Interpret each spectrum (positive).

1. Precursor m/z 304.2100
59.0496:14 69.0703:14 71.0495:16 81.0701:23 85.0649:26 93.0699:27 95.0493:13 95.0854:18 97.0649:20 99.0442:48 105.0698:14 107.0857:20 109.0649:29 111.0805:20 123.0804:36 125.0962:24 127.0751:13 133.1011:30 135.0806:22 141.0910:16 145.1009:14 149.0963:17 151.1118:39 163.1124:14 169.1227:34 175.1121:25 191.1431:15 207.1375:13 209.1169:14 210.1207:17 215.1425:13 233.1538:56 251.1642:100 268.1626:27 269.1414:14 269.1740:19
Likely formula C15H26O5 ([M+NH4]+, ion C15H30NO5+). Confidence 0.91. It comes off at 157 s.
Peak formulas, by exact mass: 59.0496 C3H7O+; 69.0703 C5H9+; 71.0495 C4H7O+; 81.0701 C6H9+; 85.0649 C5H9O+; 93.0699 C7H9+; 95.0493 C6H7O+; 95.0854 C7H11+; 97.0649 C6H9O+; 99.0442 C5H7O2+; 105.0698 C8H9+ (C7H21NO5 lost); 107.0857 C8H11+ (C7H19NO5 lost); 109.0649 C7H9O+ (C8H21NO4 lost); 111.0805 C7H11O+ (C8H19NO4 lost); 127.0751 C7H11O2+ (C8H19NO3 lost); 135.0806 C9H11O+ (C6H19NO4 lost); 141.0910 C8H13O2+ (C7H17NO3 lost); 145.1009 C11H13+ (C4H17NO5 lost); 149.0963 C10H13O+ (C5H17NO4 lost); 151.1118 C10H15O+ (C5H15NO4 lost); 163.1124 C11H15O+ (C4H15NO4 lost); 169.1227 C10H17O2+ (C5H13NO3 lost); 175.1121 C12H15O+ (C3H15NO4 lost); 191.1431 C13H19O+ (C2H11NO4 lost); 207.1375 C13H19O2+ (C2H11NO3 lost); 209.1169 C12H17O3+ (C3H13NO2 lost); 215.1425 C15H19O+ (H11NO4 lost); 233.1538 C15H21O2+ (H9NO3 lost); 251.1642 C15H23O3+ (2 H2O + NH3 lost); 269.1740 C15H25O4+ (H2O + NH3 lost)

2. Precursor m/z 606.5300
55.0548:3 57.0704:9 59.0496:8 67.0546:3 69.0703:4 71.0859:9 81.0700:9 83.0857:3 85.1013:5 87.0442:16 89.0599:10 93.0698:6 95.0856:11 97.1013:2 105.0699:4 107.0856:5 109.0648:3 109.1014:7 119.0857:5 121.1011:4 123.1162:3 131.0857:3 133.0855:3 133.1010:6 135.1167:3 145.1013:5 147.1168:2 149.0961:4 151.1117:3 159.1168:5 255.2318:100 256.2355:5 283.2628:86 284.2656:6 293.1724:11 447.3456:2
Likely formula C34H68O7 ([M+NH4]+, ion C34H72NO7+). Confidence 0.92. It comes off at 421 s.
Ranked candidates for C34H68O7 [M+NH4]+: CCCCCCCCCCCCCC(=O)OCCOCCOCCOCCOCCOCCCCCCCCCC (in silico) 0.09; CCCCCCCCCCCCCCCC(=O)OCCOCCOCCOCCOCCOCCCCCCCC 0.05; other 0.86
Peak formulas, by exact mass: 57.0704 C4H9+; 59.0496 C3H7O+; 69.0703 C5H9+; 71.0859 C5H11+; 81.0700 C6H9+; 85.1013 C6H13+; 87.0442 C4H7O2+; 93.0698 C7H9+; 95.0856 C7H11+; 107.0856 C8H11+; 109.1014 C8H13+; 119.0857 C9H11+; 145.1013 C11H13+; 149.0961 C10H13O+; 159.1168 C12H15+; 255.2318 C16H31O2+; 283.2628 C18H35O2+

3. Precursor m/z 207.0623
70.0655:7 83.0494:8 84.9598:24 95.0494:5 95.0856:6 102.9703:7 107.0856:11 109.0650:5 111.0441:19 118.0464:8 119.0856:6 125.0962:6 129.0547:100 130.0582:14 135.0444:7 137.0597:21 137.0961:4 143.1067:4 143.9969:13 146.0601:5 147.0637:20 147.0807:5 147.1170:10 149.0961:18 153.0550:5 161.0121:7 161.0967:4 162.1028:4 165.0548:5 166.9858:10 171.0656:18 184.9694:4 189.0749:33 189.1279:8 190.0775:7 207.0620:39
Ion formula C9H12NaO4+; adduct and structure open. Another ion of the same compound would help confirm this. Confidence 0.90. It comes off at 60 s.
Peak formulas, by exact mass: 83.0494 C5H7O+ (C4H5NaO3 lost); 95.0494 C6H7O+ (C3H5NaO3 lost); 95.0856 C7H11+ (C2HNaO4 lost); 109.0650 C7H9O+ (C2H3NaO3 lost); 111.0441 C6H7O2+ (C3H5NaO2 lost); 129.0547 C6H9O3+ (C3H3NaO lost); 135.0444 C8H7O2+ (CH5NaO2 lost); 137.0597 C8H9O2+ (CH3NaO2 lost); 153.0550 C8H9O3+ (CH3NaO lost); 165.0548 C9H9O3+ (H3NaO lost); 171.0656 C8H11O4+ (CHNa lost); 207.0620 C9H12NaO4+ precursor

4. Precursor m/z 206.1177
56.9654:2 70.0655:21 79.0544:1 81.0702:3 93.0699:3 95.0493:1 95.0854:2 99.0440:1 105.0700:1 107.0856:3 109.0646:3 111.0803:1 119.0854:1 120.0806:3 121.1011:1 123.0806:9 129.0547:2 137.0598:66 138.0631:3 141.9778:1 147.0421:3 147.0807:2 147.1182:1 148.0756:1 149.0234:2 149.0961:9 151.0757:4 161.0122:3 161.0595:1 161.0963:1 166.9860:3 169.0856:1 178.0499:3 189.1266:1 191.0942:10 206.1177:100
Ion formula C12H16NO2+; adduct and structure open. Confidence 0.97. It comes off at 84 s.
Peak formulas, by exact mass: 70.0655 C4H8N+ (C8H8O2 lost); 81.0702 C6H9+ (C6H7NO2 lost); 93.0699 C7H9+ (C5H7NO2 lost); 107.0856 C8H11+ (C4H5NO2 lost); 120.0806 C8H10N+ (C4H6O2 lost); 137.0598 C8H9O2+ (C4H7N lost); 149.0961 C10H13O+ (C2H3NO lost); 151.0757 C9H11O2+ (C3H5N lost); 191.0942 C11H13NO2+•; 206.1177 C12H16NO2+ precursor

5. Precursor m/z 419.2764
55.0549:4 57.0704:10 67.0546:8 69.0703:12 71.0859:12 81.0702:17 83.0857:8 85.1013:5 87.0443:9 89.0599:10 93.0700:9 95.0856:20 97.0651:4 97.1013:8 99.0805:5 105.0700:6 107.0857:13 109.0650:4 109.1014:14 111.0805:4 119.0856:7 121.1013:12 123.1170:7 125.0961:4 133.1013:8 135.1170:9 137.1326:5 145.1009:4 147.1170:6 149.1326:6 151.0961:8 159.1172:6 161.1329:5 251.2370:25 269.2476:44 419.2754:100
Likely formula C23H40O5 ([M+Na]+, ion C23H40NaO5+). Another ion of the same compound would help confirm this. Confidence 0.91. It comes off at 326 s.
Peak formulas, by exact mass: 55.0549 C4H7+; 57.0704 C4H9+; 67.0546 C5H7+; 69.0703 C5H9+; 71.0859 C5H11+; 81.0702 C6H9+; 83.0857 C6H11+; 85.1013 C6H13+; 87.0443 C4H7O2+; 93.0700 C7H9+; 95.0856 C7H11+; 97.0651 C6H9O+; 97.1013 C7H13+; 99.0805 C6H11O+; 105.0700 C8H9+; 107.0857 C8H11+; 109.0650 C7H9O+; 109.1014 C8H13+; 111.0805 C7H11O+; 119.0856 C9H11+; 123.1170 C9H15+; 135.1170 C10H15+; 137.1326 C10H17+; 145.1009 C11H13+; 147.1170 C11H15+; 149.1326 C11H17+; 151.0961 C6H15O4+; 159.1172 C12H15+; 161.1329 C12H17+; 251.2370 C17H31O+ (C6H9NaO4 lost); 269.2476 C17H33O2+ (C6H7NaO3 lost); 419.2754 C23H40NaO5+ precursor

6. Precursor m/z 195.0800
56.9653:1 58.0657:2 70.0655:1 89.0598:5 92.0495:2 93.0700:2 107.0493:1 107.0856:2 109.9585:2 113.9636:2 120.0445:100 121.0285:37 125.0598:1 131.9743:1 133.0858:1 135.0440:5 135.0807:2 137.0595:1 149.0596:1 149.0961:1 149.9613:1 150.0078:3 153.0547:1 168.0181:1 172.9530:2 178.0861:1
No annotation. It comes off at 42 s.

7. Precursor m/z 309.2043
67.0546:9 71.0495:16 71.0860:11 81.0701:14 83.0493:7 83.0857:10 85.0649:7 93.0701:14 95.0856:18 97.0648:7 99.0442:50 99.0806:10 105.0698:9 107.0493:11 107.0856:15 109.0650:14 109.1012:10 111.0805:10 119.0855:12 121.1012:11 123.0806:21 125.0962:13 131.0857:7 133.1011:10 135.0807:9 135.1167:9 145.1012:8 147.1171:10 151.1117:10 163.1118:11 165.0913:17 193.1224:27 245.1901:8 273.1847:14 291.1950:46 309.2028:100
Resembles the [M+H-H2O]+ spectrum of FA 18:3;O2 (m/z 293.2111); the precursor differs by +O. That gives C18H29O4+. The scaffold is a hypothesis. It comes off at 253 s.
Peak formulas, by exact mass: 67.0546 C5H7+; 71.0495 C4H7O+; 81.0701 C6H9+; 83.0493 C5H7O+; 83.0857 C6H11+; 85.0649 C5H9O+; 93.0701 C7H9+; 95.0856 C7H11+; 97.0648 C6H9O+; 99.0442 C5H7O2+; 99.0806 C6H11O+; 105.0698 C8H9+; 107.0493 C7H7O+; 107.0856 C8H11+; 109.0650 C7H9O+; 109.1012 C8H13+; 111.0805 C7H11O+ (C11H18O3 lost); 119.0855 C9H11+ (C9H18O4 lost); 131.0857 C10H11+ (C8H18O4 lost); 135.0807 C9H11O+ (C9H18O3 lost); 135.1167 C10H15+ (C8H14O4 lost); 145.1012 C11H13+ (C7H16O4 lost); 147.1171 C11H15+ (C7H14O4 lost); 151.1117 C10H15O+ (C8H14O3 lost); 163.1118 C11H15O+ (C7H14O3 lost); 165.0913 C10H13O2+ (C8H16O2 lost); 193.1224 C12H17O2+ (C6H12O2 lost); 291.1950 C18H27O3+ (H2O lost); 309.2028 C18H29O4+ precursor

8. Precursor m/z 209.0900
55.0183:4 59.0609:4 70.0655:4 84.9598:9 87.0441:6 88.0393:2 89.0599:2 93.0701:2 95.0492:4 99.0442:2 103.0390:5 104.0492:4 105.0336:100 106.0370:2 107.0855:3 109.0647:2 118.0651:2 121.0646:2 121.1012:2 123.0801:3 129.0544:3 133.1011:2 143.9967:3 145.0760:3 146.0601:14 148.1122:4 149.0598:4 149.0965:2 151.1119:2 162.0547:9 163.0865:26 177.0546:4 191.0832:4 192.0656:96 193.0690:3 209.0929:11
Likely formula C10H12N2O3 ([M+H]+, ion C10H13N2O3+). Confidence 0.94. It comes off at 37 s.
Ranked candidates for C10H12N2O3 [M+H]+: 3-amino-2-benzamidopropanoic acid, NCC(NC(=O)c1ccccc1)C(=O)O 0.21; 3-(Benzoylamino)-Alanine, NC(CNC(=O)c1ccccc1)C(=O)O 0.05; other 0.74
Peak formulas, by exact mass: 87.0441 C4H7O2+ (C6H6N2O lost); 103.0390 C4H7O3+ (C6H6N2 lost); 105.0336 C7H5O+ (C3H8N2O2 lost); 146.0601 C9H8NO+ (CH5NO2 lost); 162.0547 C9H8NO2+ (CH5NO lost); 163.0865 C9H11N2O+ (CH2O2 lost); 192.0656 C10H10NO3+ (NH3 lost); 209.0929 C10H13N2O3+ precursor

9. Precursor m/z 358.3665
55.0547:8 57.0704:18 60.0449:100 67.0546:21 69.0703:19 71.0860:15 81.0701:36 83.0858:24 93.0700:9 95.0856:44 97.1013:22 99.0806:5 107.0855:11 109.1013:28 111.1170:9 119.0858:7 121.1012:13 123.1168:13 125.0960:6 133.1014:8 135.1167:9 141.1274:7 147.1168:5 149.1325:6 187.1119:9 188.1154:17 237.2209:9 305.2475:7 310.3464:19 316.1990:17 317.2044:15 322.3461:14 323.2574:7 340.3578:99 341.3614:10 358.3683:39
Likely formula C22H47NO2 ([M+H]+, ion C22H48NO2+). Confidence 0.95. It comes off at 307 s.
Peak formulas, by exact mass: 55.0547 C4H7+; 57.0704 C4H9+; 60.0449 C2H6NO+; 67.0546 C5H7+; 69.0703 C5H9+; 71.0860 C5H11+; 81.0701 C6H9+; 83.0858 C6H11+; 93.0700 C7H9+; 95.0856 C7H11+; 97.1013 C7H13+; 99.0806 C6H11O+; 107.0855 C8H11+; 109.1013 C8H13+; 111.1170 C8H15+; 123.1168 C9H15+; 135.1167 C10H15+; 141.1274 C9H17O+; 149.1325 C11H17+; 310.3464 C21H44N+ (CH4O2 lost); 322.3461 C22H44N+ (2 H2O lost); 340.3578 C22H46NO+ (H2O lost); 358.3683 C22H48NO2+ precursor

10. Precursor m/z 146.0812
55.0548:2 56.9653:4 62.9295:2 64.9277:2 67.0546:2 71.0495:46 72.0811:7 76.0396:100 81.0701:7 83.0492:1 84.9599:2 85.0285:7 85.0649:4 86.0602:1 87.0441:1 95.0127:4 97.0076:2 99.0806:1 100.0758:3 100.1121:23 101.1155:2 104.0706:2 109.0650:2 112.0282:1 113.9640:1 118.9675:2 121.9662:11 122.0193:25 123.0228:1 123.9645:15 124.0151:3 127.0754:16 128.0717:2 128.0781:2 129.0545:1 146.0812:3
Likely formula C6H11NO3 ([M+H]+, ion C6H12NO3+). Likely class: Carboxylic acids and derivatives. Confidence 0.93. It comes off at 34 s.
Ranked candidates for C6H11NO3 [M+H]+: N-butyrylglycine, CCCC(=O)NCC(=O)O 0.06; N-Isobutyrylglycine, CC(C)C(=O)NCC(=O)O 0.05; other 0.89
Peak formulas, by exact mass: 71.0495 C4H7O+ (C2H5NO2 lost); 72.0811 C4H10N+ (C2H2O3 lost); 76.0396 C2H6NO2+ (C4H6O lost); 85.0285 C4H5O2+ (C2H7NO lost); 146.0812 C6H12NO3+ precursor

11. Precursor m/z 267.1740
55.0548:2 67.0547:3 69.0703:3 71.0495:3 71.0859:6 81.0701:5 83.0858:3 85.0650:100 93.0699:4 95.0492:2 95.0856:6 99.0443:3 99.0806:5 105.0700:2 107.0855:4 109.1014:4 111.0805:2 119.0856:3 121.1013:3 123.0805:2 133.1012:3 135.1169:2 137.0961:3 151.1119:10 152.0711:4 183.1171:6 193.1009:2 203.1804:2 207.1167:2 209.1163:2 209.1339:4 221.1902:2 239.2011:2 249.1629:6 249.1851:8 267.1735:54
Best ion formula, uncertain: C19H23O+. Confidence 0.75. It comes off at 281 s.
Peak formulas, by exact mass: 71.0859 C5H11+ (C14H12O lost); 81.0701 C6H9+ (C13H14O lost); 85.0650 C5H9O+ (C14H14 lost); 93.0699 C7H9+ (C12H14O lost); 95.0856 C7H11+ (C12H12O lost); 99.0806 C6H11O+ (C13H12 lost); 151.1119 C10H15O+ (C9H8 lost); 183.1171 C14H15+ (C5H8O lost); 249.1629 C19H21+ (H2O lost); 267.1735 C19H23O+ precursor

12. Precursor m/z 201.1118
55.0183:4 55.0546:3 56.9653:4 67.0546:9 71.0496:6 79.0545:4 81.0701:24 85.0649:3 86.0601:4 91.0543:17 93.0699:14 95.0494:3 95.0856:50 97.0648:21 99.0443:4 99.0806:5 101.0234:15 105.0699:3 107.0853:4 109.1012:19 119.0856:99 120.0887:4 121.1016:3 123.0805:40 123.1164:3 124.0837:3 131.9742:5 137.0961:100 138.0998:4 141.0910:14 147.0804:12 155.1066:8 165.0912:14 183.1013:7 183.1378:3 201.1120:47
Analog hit: FA 12:2;O2 | [M+H]+ | delta -28.0313 | -C2H4. Ion C10H17O4+, neutral C10H16O4. The link is tentative. It comes off at 155 s.
Peak formulas, by exact mass: 55.0183 C3H3O+ (C7H14O3 lost); 55.0546 C4H7+ (C6H10O4 lost); 67.0546 C5H7+ (C5H10O4 lost); 71.0496 C4H7O+ (C6H10O3 lost); 79.0545 C6H7+ (C4H10O4 lost); 81.0701 C6H9+ (C4H8O4 lost); 85.0649 C5H9O+ (C5H8O3 lost); 91.0543 C7H7+ (C3H10O4 lost); 93.0699 C7H9+ (C3H8O4 lost); 95.0494 C6H7O+ (C4H10O3 lost); 95.0856 C7H11+ (C3H6O4 lost); 97.0648 C6H9O+ (C4H8O3 lost); 99.0443 C5H7O2+ (C5H10O2 lost); 99.0806 C6H11O+ (C4H6O3 lost); 105.0699 C8H9+ (C2H8O4 lost); 107.0853 C8H11+ (C2H6O4 lost); 109.1012 C8H13+ (C2H4O4 lost); 119.0856 C9H11+ (CH6O4 lost); 123.1164 C9H15+ (CH2O4 lost); 137.0961 C9H13O+ (CH2O2 + H2O lost); 141.0910 C8H13O2+ (C2H4O2 lost); 147.0804 C10H11O+ (3 H2O lost); 155.1066 C9H15O2+ (CH2O2 lost); 165.0912 C10H13O2+ (2 H2O lost); 201.1120 C10H17O4+ precursor

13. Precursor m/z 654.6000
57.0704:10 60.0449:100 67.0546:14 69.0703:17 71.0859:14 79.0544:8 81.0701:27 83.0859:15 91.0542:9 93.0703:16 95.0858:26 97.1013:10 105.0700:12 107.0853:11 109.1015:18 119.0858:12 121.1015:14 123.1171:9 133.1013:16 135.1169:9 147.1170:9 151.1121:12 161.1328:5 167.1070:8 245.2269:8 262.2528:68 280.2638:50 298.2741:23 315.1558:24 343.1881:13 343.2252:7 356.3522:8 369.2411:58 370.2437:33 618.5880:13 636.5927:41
Likely formula C40H79NO5 ([M+H]+, ion C40H80NO5+). Likely class: Sphingolipids. Confidence 0.95. It comes off at 448 s.
Peak formulas, by exact mass: 57.0704 C4H9+; 60.0449 C2H6NO+; 67.0546 C5H7+; 69.0703 C5H9+; 71.0859 C5H11+; 79.0544 C6H7+; 81.0701 C6H9+; 83.0859 C6H11+; 91.0542 C7H7+; 93.0703 C7H9+; 95.0858 C7H11+; 97.1013 C7H13+; 105.0700 C8H9+; 107.0853 C8H11+; 109.1015 C8H13+; 119.0858 C9H11+; 123.1171 C9H15+; 135.1169 C10H15+; 147.1170 C11H15+; 151.1121 C10H15O+; 161.1328 C12H17+; 167.1070 C10H15O2+; 245.2269 C18H29+; 262.2528 C18H32N+; 280.2638 C18H34NO+; 298.2741 C18H36NO2+; 356.3522 C22H46NO2+; 636.5927 C40H78NO4+ (H2O lost)

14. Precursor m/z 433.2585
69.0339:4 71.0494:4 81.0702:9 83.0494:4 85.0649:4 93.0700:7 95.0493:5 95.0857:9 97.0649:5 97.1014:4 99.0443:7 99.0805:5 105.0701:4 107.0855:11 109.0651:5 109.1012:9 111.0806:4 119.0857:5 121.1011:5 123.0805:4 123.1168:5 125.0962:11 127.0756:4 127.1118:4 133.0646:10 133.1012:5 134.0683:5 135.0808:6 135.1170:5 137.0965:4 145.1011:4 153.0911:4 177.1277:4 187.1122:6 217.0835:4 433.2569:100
Formula C25H36O6 ([M+H]+), rings plus double bonds: 8. No structure assigned. It comes off at 278 s.
Peak formulas, by exact mass: 69.0339 C4H5O+; 71.0494 C4H7O+; 81.0702 C6H9+; 83.0494 C5H7O+; 85.0649 C5H9O+; 93.0700 C7H9+; 95.0493 C6H7O+; 95.0857 C7H11+; 97.0649 C6H9O+; 97.1014 C7H13+; 99.0443 C5H7O2+; 99.0805 C6H11O+; 105.0701 C8H9+; 107.0855 C8H11+; 109.0651 C7H9O+; 109.1012 C8H13+; 111.0806 C7H11O+; 119.0857 C9H11+; 123.1168 C9H15+; 127.0756 C7H11O2+; 127.1118 C8H15O+; 133.0646 C9H9O+; 135.0808 C9H11O+; 135.1170 C10H15+; 137.0965 C9H13O+; 145.1011 C11H13+; 153.0911 C9H13O2+; 177.1277 C12H17O+; 187.1122 C13H15O+; 433.2569 C25H37O6+ precursor

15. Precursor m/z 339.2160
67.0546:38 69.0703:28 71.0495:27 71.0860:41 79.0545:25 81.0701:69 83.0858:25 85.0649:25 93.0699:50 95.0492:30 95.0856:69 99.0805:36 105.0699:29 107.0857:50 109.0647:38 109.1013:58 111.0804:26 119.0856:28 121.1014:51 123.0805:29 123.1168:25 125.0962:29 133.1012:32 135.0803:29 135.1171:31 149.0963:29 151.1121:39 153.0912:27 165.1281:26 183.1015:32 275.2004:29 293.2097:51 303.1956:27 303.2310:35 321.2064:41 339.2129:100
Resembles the [M+H-H2O]+ spectrum of FA 18:3;O2 (m/z 293.2111); the precursor differs by +CH2O2. That gives C19H31O5+. The link is tentative. It comes off at 272 s.
Peak formulas, by exact mass: 67.0546 C5H7+; 69.0703 C5H9+; 71.0495 C4H7O+; 79.0545 C6H7+; 81.0701 C6H9+; 83.0858 C6H11+; 85.0649 C5H9O+; 93.0699 C7H9+; 95.0492 C6H7O+; 95.0856 C7H11+; 105.0699 C8H9+; 107.0857 C8H11+; 109.0647 C7H9O+; 109.1013 C8H13+; 111.0804 C7H11O+; 119.0856 C9H11+; 123.1168 C9H15+; 135.0803 C9H11O+; 135.1171 C10H15+; 149.0963 C10H13O+ (C9H18O4 lost); 151.1121 C10H15O+ (C9H16O4 lost); 153.0912 C9H13O2+ (C10H18O3 lost); 183.1015 C10H15O3+ (C9H16O2 lost); 275.2004 C18H27O2+ (CH2O2 + H2O lost); 293.2097 C18H29O3+ (CH2O2 lost); 321.2064 C19H29O4+ (H2O lost); 339.2129 C19H31O5+ precursor

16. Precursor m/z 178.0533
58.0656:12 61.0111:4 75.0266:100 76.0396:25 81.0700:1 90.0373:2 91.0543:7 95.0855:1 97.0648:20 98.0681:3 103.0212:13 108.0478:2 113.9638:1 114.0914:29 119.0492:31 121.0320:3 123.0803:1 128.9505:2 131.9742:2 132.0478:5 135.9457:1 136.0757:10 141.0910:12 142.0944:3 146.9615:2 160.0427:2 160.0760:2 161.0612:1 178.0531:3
Likely formula C6H11NO3S ([M+H]+, ion C6H12NO3S+). Likely class: Carboxylic acids and derivatives. Confidence 0.94. It comes off at 37 s.
Ranked candidates for C6H11NO3S [M+H]+: 2-(3-methylsulfanylpropanoylamino)acetic acid, CSCCC(=O)NCC(=O)O (in silico) 0.20; other 0.80
Peak formulas, by exact mass: 58.0656 C3H8N+ (C3H4O3S lost); 61.0111 C2H5S+ (C4H7NO3 lost); 75.0266 C3H7S+ (C3H5NO3 lost); 76.0396 C2H6NO2+ (C4H6OS lost); 97.0648 C6H9O+ (H3NO2S lost); 103.0212 C4H7OS+ (C2H5NO2 lost); 114.0914 C6H12NO+ (O2S lost); 132.0478 C5H10NOS+ (CH2O2 lost); 178.0531 C6H12NO3S+ precursor

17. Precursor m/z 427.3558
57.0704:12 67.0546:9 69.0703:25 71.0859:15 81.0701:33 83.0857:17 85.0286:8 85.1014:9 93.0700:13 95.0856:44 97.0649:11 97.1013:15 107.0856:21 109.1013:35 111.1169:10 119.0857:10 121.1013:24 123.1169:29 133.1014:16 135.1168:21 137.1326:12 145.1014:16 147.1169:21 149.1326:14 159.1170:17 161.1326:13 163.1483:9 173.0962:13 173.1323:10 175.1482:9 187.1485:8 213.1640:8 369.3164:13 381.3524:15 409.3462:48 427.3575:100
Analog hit: 7alpha-Hydroxycholesterol | CC(C)CCCC(C)C1CCC2C3C(O)C=C4CC(O)CCC4(C)C3CCC12C | [M+H-H2O]+ | delta +42.0106 | +C2H2O. Ion formula C29H47O2+. The link is tentative. It comes off at 365 s.
Peak formulas, by exact mass: 57.0704 C4H9+; 67.0546 C5H7+; 69.0703 C5H9+; 71.0859 C5H11+; 81.0701 C6H9+; 83.0857 C6H11+; 93.0700 C7H9+; 95.0856 C7H11+; 97.0649 C6H9O+; 97.1013 C7H13+; 107.0856 C8H11+; 109.1013 C8H13+; 111.1169 C8H15+; 119.0857 C9H11+; 123.1169 C9H15+; 135.1168 C10H15+; 137.1326 C10H17+; 145.1014 C11H13+; 147.1169 C11H15+; 149.1326 C11H17+; 159.1170 C12H15+; 161.1326 C12H17+; 163.1483 C12H19+; 173.0962 C12H13O+; 173.1323 C13H17+; 175.1482 C13H19+; 187.1485 C14H19+; 213.1640 C16H21+; 409.3462 C29H45O+ (H2O lost); 427.3575 C29H47O2+ precursor

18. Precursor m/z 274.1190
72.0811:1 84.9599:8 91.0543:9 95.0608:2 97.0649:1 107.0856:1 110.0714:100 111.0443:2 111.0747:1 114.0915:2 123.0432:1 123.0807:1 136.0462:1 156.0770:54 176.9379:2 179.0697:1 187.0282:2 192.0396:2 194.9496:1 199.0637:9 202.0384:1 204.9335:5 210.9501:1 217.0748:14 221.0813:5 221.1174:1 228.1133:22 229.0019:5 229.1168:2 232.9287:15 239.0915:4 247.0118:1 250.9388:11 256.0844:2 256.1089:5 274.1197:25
Likely formula C14H15N3O3 ([M+H]+, ion C14H16N3O3+). Likely class: Carboxylic acids and derivatives. Confidence 0.93. It comes off at 54 s.
Ranked candidates for C14H15N3O3 [M+H]+: O=C(Cc1ccccc1)NC(Cc1cnc[nH]1)C(=O)O 0.47; other 0.53
Peak formulas, by exact mass: 91.0543 C7H7+ (C7H9N3O3 lost); 110.0714 C5H8N3+ (C9H8O3 lost); 156.0770 C6H10N3O2+ (C8H6O lost); 217.0748 C12H11NO3+•; 228.1133 C13H14N3O+ (CH2O2 lost); 256.1089 C14H14N3O2+ (H2O lost); 274.1197 C14H16N3O3+ precursor

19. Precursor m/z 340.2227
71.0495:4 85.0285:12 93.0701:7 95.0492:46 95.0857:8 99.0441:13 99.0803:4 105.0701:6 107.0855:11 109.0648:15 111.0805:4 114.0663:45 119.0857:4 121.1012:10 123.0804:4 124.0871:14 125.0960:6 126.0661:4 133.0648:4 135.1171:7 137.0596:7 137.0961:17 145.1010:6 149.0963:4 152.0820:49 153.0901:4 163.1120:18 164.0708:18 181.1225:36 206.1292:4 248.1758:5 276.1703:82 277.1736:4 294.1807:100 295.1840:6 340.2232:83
Formula only (level 4): C17H29N3O4, [M+H]+. It comes off at 130 s.
Peak formulas, by exact mass: 71.0495 C4H7O+; 85.0285 C4H5O2+; 93.0701 C7H9+; 95.0492 C6H7O+; 95.0857 C7H11+; 99.0441 C5H7O2+; 99.0803 C6H11O+; 105.0701 C8H9+; 107.0855 C8H11+; 109.0648 C7H9O+; 114.0663 C4H8N3O+; 119.0857 C9H11+; 124.0871 C6H10N3+; 126.0661 C5H8N3O+; 133.0648 C9H9O+; 135.1171 C10H15+; 137.0596 C8H9O2+; 137.0961 C9H13O+; 145.1010 C11H13+ (C6H17N3O4 lost); 149.0963 C10H13O+ (C7H17N3O3 lost); 152.0820 C7H10N3O+ (C10H20O3 lost); 163.1120 C11H15O+ (C6H15N3O3 lost); 164.0708 C9H10NO2+ (C8H20N2O2 lost); 181.1225 C11H17O2+ (C6H13N3O2 lost); 248.1758 C14H22N3O+ (C3H8O3 lost); 276.1703 C15H22N3O2+ (C2H8O2 lost); 294.1807 C15H24N3O3+ (C2H6O lost); 340.2232 C17H30N3O4+ precursor

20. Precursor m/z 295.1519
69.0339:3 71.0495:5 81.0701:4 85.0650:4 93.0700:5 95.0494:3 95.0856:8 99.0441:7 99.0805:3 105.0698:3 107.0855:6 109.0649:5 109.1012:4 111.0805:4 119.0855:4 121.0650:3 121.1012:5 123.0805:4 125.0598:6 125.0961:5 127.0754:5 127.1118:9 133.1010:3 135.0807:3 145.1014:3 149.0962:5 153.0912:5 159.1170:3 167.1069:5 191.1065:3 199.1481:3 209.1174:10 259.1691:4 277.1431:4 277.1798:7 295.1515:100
Ion formula C14H24NaO5+; adduct and structure open. Another ion of the same compound would help confirm this. Confidence 0.98. It comes off at 184 s.
Peak formulas, by exact mass: 69.0339 C4H5O+; 71.0495 C4H7O+; 81.0701 C6H9+; 85.0650 C5H9O+; 93.0700 C7H9+; 95.0494 C6H7O+; 95.0856 C7H11+; 99.0441 C5H7O2+ (C9H17NaO3 lost); 99.0805 C6H11O+ (C8H13NaO4 lost); 105.0698 C8H9+ (C6H15NaO5 lost); 107.0855 C8H11+ (C6H13NaO5 lost); 109.0649 C7H9O+ (C7H15NaO4 lost); 109.1012 C8H13+ (C6H11NaO5 lost); 111.0805 C7H11O+ (C7H13NaO4 lost); 119.0855 C9H11+ (C5H13NaO5 lost); 121.0650 C8H9O+ (C6H15NaO4 lost); 125.0598 C7H9O2+ (C7H15NaO3 lost); 127.0754 C7H11O2+ (C7H13NaO3 lost); 127.1118 C8H15O+ (C6H9NaO4 lost); 135.0807 C9H11O+ (C5H13NaO4 lost); 145.1014 C11H13+ (C3H11NaO5 lost); 149.0962 C10H13O+ (C4H11NaO4 lost); 153.0912 C9H13O2+ (C5H11NaO3 lost); 159.1170 C12H15+ (C2H9NaO5 lost); 167.1069 C10H15O2+ (C4H9NaO3 lost); 191.1065 C12H15O2+ (C2H9NaO3 lost); 209.1174 C12H17O3+ (C2H7NaO2 lost); 277.1431 C14H22NaO4+ (H2O lost); 295.1515 C14H24NaO5+ precursor

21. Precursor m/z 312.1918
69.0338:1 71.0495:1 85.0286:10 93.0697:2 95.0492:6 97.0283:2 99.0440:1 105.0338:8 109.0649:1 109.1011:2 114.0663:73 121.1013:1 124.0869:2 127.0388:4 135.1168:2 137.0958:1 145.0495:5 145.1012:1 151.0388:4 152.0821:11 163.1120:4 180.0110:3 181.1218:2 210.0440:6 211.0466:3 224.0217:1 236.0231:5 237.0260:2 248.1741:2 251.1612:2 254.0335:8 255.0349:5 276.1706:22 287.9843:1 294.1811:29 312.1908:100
C15H26N3O4+ fits the precursor and fragments; [M+H]+ of C15H25N3O4. Structure not assigned. It comes off at 93 s.
Peak formulas, by exact mass: 85.0286 C4H5O2+; 95.0492 C6H7O+; 105.0338 C7H5O+; 114.0663 C4H8N3O+ (C11H18O3 lost); 127.0388 C6H7O3+ (C9H19N3O lost); 145.0495 C6H9O4+ (C9H17N3 lost); 151.0388 C8H7O3+ (C7H19N3O lost); 152.0821 C7H10N3O+ (C8H16O3 lost); 163.1120 C11H15O+ (C4H11N3O3 lost); 276.1706 C15H22N3O2+ (2 H2O lost); 294.1811 C15H24N3O3+ (H2O lost); 312.1908 C15H26N3O4+ precursor

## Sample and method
Species: Homo sapiens
Acquired on: Q Exactive
Preparation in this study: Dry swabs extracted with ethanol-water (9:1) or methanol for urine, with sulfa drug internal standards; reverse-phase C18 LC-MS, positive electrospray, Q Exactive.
Sample metadata: clinical group: healthy; material: vagina; method: C18 positive ESI, Q Exactive; extract: ethanol-water (9:1)
Dataset: Amerindians UrbanizationGradient
Keywords: feces, urine, skin, urban
